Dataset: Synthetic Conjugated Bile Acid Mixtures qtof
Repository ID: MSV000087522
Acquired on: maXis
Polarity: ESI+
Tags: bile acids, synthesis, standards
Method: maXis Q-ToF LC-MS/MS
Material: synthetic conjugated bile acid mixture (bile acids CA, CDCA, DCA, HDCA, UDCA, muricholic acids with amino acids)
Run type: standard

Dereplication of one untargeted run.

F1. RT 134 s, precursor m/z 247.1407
strong (>30%): 114.0544 142.0860 [C7H12NO2+] 188.0931 [C8H14NO4+ (CH5N3 lost)]
medium (5-30%): 90.0545 [C3H8NO2+] 98.0581 98.0954 99.0476 112.0856 113.0722 [C5H9N2O+] 130.0961 138.0691 141.0681 142.0501 [C6H8NO3+] 175.1155 184.1092 [C8H14N3O2+ (CH5NO2 lost)] 201.0993 [C7H13N4O3+ (C2H6O lost)] 219.1084 247.1397 [precursor]
Interpretation: Likely formula C9H18N4O4 ([M+H]+, ion C9H19N4O4+). Likely class: Carboxylic acids and derivatives. Confidence 0.87.
Possible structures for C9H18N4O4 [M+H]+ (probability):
CCOC(=O)NC(CCCN=C(N)N)C(=O)O (0.11)
CC(O)C(=O)NC(CCCNC(=N)N)C(=O)O (in silico) (0.04)
3-hydroxypropionyl arginine, N=C(NCCCC(N)C(=O)O)NC(=O)CCO (0.04)
something else (0.81)

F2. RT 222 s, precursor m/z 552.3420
strong (>30%): 552.3412 [precursor]
medium (5-30%): 110.0703 156.0810 [C11H10N+] 160.0493 [C6H7N3NaO+] 178.0615 [C8H8N3O2+] 415.2865 [C26H39O4+] 522.2947 [C28H41N3NaO5+ (C2H6 lost)] 524.3183 530.3593 542.3298
weak (<5%): 132.0566 [C7H6N3+] 416.2837 494.3340 512.3503 513.3541 525.3184 [C28H44N3NaO5+•] 531.3589 549.4005
Interpretation: His-CDCA, CC(CCC(=O)NC(Cc1cnc[nH]1)C(=O)O)C1CCC2C3C(O)CC4CC(O)CCC4(C)C3CCC12C or a close isomer (C30H47N3O5, [M+Na]+). Likely class: Steroids and steroid derivatives. Confidence 0.91.

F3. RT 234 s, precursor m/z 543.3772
strong (>30%): 170.0936 543.3772 [precursor]
medium (5-30%): 110.0710 485.3712 [C28H50N2NaO3+ (C2H2O2 lost)] 498.3585 [C29H49NNaO4+ (CH3NO lost)] 499.3619 526.3577 541.3282
weak (<5%): 84.0795 171.0973 486.3757 503.3867 [C30H51N2O4+ (HNaO lost)] 508.3531 523.3228 524.3315 527.3666
Interpretation: Neutral formula C30H52N2O5 ([M+Na]+); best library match Lys-CDCA, SMILES CC(CCC(=O)NC(CCCCN)C(=O)O)C1CCC2C3C(O)CC4CC(O)CCC4(C)C3CCC12C.

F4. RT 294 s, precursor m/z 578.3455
strong (>30%): 578.3462 [precursor]
medium (5-30%): 204.0648 [C9H11NNaO3+]
weak (<5%): 133.0969 175.1475 182.0822 [C9H12NO3+] 201.1641 [C15H21+] 205.0670 215.1438 215.1762 339.2688 396.2868 471.3569 497.3408 514.3053 520.3412 [C31H47NNaO4+ (C2H2O2 lost)] 558.2845 560.3289 576.3007
Interpretation: Formula C33H49NO6, ion [M+Na]+. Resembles Tyr-CDCA (CC(CCC(=O)NC(Cc1ccc(O)cc1)C(=O)O)C1CCC2C3C(O)CC4CC(O)CCC4(C)C3CCC12C) but not peak for peak; possibly an isomer.

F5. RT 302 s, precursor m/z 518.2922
strong (>30%): 518.2908 [precursor]
medium (5-30%): 144.0090 182.0833
weak (<5%): 107.0878 110.0204 136.0753 [C8H10NO+] 147.0476 [C6H11O2S+] 148.0616 [C5H10NO4+] 149.1350 159.1158 161.1327 [C12H17+] 215.1836 [C13H27S+] 257.1859 321.2553 339.2687 467.7204 484.2996 501.2860
Interpretation: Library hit: Cys-UDCA; C27H45NO5S; [M+Na]+; CC(CCC(=O)NC(CS)C(=O)O)C1CCC2C3C(O)CC4CC(O)CCC4(C)C3CCC12C.

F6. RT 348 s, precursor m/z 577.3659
strong (>30%): 188.0719 [C11H10NO2+] 205.0996
medium (5-30%): 133.1037 136.0750 146.0568 159.0912 160.0941 170.0648 188.1694 189.0766 201.1744 206.1055 337.2542 [C24H33O+] 339.2674 340.2749
weak (<5%): 120.0570 201.0503 577.3630 [precursor]
Interpretation: The ion is C35H49N2O5+. Confidence 0.96.
